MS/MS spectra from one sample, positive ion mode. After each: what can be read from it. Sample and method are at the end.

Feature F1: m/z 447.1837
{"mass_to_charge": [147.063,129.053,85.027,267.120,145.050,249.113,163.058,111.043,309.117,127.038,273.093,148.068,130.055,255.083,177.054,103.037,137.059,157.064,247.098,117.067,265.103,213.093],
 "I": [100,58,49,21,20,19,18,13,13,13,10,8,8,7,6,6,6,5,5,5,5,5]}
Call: Ion C20H31O11+, likely [M+H]+ of C20H30O11; structure open. Retention time: 1.7 min.

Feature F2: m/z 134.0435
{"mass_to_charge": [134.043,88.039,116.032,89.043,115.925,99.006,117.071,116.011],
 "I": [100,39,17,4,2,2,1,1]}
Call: The ion is C4H8NO4+. Retention time: 1.7 min.

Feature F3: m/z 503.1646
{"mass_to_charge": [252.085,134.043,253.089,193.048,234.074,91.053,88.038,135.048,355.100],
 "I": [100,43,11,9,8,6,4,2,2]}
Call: Assigned ions: 252.085 C12H14NO5+, 193.048 C10H9O4+, 134.043 C4H8NO4+. The ion is C24H27N2O10+. Retention time: 1.7 min.

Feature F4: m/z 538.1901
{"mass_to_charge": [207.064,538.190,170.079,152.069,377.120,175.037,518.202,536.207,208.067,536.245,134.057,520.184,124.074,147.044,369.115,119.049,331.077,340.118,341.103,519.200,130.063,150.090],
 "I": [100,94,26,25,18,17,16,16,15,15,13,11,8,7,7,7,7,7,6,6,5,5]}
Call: Ion C25H32NO12+, likely [M+H]+ of C25H31NO12; structure open. Retention time: 2.0 min.
Candidates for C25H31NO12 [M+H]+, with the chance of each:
- COc1cc(C=CC(=O)OCC2OC(OCc3cnc(C)c(O)c3CO)C(O)C(O)C2O)cc(OC)c1O (in silico), p=18%
- other, p=82%

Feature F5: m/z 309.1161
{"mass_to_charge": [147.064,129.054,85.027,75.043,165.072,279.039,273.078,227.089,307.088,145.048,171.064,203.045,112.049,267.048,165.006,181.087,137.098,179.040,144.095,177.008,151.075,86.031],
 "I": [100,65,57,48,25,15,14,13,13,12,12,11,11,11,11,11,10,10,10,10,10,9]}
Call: The ion is C12H21O9+. May be an in-source fragment. Retention time: 2.1 min.

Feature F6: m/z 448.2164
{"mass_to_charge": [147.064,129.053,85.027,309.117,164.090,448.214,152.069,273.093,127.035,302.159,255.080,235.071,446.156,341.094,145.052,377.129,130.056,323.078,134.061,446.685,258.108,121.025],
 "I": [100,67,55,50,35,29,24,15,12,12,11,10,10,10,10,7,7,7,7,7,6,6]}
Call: Main product ions: 309.117 C12H21O9+, 147.064 C6H11O4+, 129.053 C6H9O3+, 85.027 C4H5O2+. The ion is C20H34NO10+. Retention time: 2.1 min.

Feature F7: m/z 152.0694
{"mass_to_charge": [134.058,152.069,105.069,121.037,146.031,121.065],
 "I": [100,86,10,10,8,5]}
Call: Ion C8H10NO2+, likely [M+H]+ of C8H9NO2; structure open. Retention time: 2.2 min.
Candidates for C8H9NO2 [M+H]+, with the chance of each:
- 2-Amino-3-methylbenzoic acid, Cc1cccc(C(=O)O)c1N, p=14%
- N-Methylanthranilic Acid, CNc1ccccc1C(=O)O, p=3%
- other, p=83%

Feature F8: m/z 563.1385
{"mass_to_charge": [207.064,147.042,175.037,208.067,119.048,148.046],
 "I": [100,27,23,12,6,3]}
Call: The ion is C26H27O14+. Retention time: 2.3 min.

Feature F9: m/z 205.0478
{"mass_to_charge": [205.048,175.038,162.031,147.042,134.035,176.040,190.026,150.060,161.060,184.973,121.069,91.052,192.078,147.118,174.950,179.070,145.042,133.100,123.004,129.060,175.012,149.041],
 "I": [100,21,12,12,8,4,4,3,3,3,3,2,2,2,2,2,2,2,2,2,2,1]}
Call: The ion is C11H9O4+. Retention time: 2.4 min.

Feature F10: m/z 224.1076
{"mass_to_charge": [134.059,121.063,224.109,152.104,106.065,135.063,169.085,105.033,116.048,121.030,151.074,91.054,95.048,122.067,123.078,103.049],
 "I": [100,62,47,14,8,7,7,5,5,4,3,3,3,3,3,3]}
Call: Main product ions: 134.059 C8H8NO+, 121.063 C8H9O+. The ion is C12H18NOS+. Retention time: 2.6 min.
Candidates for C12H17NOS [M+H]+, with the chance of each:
- S-butyl 2-(methylamino)benzenecarbothioate, CCCCSC(=O)c1ccccc1NC, p=12%
- other, p=88%

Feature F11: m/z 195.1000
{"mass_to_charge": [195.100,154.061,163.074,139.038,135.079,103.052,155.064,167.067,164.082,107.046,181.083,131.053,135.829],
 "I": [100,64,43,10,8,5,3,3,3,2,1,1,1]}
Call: 4-Allyl-2,6-dimethoxyphenol, C11H14O3, [M+H]+, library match (level 2). SMILES C=CCc1cc(OC)c(O)c(OC)c1. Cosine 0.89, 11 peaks. Retention time: 2.8 min.

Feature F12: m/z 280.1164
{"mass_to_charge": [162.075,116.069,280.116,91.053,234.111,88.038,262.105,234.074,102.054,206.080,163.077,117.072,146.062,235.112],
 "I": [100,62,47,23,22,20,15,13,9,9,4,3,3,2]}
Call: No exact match. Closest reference: N-Phenylacetylglutamic acid, O=C(O)CCC(NC(=O)Cc1ccccc1)C(=O)O ([M+H]+ 266.1023), shifted by +14.0157 (+CH2). Likely C14H17NO5, observed as [M+H]+. Probably one more CH2 (methylated form or homolog); the site is not known. The link is tentative. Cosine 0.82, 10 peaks. Retention time: 2.8 min.

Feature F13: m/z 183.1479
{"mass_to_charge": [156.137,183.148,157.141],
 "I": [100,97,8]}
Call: Ion C10H19N2O+, likely [M+H]+ of C10H18N2O; structure open. Retention time: 2.9 min.

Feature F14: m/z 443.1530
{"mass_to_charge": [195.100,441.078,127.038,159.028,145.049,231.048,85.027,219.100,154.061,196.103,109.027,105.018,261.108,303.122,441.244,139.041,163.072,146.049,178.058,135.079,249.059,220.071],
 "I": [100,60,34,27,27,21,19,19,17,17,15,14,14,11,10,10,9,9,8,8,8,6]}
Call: Peaks explained: 195.100 C11H15O3+, 159.028 C6H7O5+, 145.049 C6H9O4+, 127.038 C6H7O3+. Ion C20H27O11+, likely [M+H]+ of C20H26O11; structure open. Retention time: 3.2 min.

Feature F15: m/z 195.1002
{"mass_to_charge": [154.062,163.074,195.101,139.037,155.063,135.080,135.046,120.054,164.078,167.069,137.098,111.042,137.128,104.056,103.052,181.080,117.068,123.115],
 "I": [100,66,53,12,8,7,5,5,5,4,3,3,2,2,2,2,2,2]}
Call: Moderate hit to 4-Allyl-2,6-dimethoxyphenol, C=CCc1cc(OC)c(O)c(OC)c1; C11H14O3 as [M+H]+. The formula is firmer than the structure. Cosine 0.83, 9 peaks. Co-elutes with F14, which gives this ion as a fragment: possibly formed in the source. Retention time: 3.3 min.

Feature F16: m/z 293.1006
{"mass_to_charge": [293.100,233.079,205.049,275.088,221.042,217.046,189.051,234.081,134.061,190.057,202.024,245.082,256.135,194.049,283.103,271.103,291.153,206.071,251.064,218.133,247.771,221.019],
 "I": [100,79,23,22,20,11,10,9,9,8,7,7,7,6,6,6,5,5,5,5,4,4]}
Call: Peaks explained: 275.088 C15H15O5+, 233.079 C13H13O4+. The ion is C15H17O6+. Retention time: 3.3 min.

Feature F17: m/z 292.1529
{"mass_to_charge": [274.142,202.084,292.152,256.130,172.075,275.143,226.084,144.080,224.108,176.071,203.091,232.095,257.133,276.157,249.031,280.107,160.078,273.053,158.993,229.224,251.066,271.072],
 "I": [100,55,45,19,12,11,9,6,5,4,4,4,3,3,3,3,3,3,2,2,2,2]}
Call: Ion C16H22NO4+, likely [M+H]+ of C16H21NO4; structure open. Retention time: 3.4 min.
Candidates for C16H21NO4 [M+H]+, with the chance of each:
- Edulinine, COc1c(CC(O)C(C)(C)O)c(=O)n(C)c2ccccc12, p=48%
- other, p=52%

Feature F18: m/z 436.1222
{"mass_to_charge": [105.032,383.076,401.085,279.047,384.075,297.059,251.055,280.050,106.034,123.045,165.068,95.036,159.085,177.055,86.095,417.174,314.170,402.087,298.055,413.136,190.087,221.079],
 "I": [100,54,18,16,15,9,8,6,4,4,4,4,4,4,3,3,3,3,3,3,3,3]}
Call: Ion C20H22NO10+, likely [M+NH4]+ of C20H18O10; structure open. Retention time: 3.6 min.
Candidates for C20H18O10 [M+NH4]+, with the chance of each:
- O=C(OC(C(=O)O)C(O)C(O)C(OC(=O)c1ccccc1)C(=O)O)c1ccccc1 (in silico), p=14%
- O=C(OC(C(=O)O)C(O)C(OC(=O)c1ccccc1)C(O)C(=O)O)c1ccccc1 (in silico), p=4%
- other, p=82%

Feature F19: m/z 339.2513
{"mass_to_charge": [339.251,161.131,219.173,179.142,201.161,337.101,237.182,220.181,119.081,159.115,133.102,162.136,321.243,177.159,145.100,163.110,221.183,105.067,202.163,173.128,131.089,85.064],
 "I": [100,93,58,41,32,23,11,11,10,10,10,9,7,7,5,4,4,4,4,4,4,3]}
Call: Assigned ions: 237.182 C15H25O2+, 219.173 C15H23O+, 179.142 C12H19O+, 161.131 C12H17+, 159.115 C12H15+, 145.100 C11H13+. Ion C20H35O4+, likely [M+H]+ of C20H34O4; structure open. Retention time: 4.1 min.

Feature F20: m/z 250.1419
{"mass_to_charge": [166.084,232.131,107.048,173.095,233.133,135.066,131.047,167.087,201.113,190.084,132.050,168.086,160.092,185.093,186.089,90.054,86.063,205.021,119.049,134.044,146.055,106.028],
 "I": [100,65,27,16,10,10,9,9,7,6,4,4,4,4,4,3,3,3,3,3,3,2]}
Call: The ion is C14H20NO3+. Retention time: 4.5 min.

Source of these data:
Source: Citrus sinensis
Acquired on: maXis 4G
Preparation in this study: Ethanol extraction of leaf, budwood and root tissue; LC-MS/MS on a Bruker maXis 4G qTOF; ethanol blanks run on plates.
Disease rating: 3
Setting: orchard grove
Strain: Parson Brown scion
Extract: ethanol
Material: Leaf
Genotype: rootstock Sour Orange
Health: Sick
Data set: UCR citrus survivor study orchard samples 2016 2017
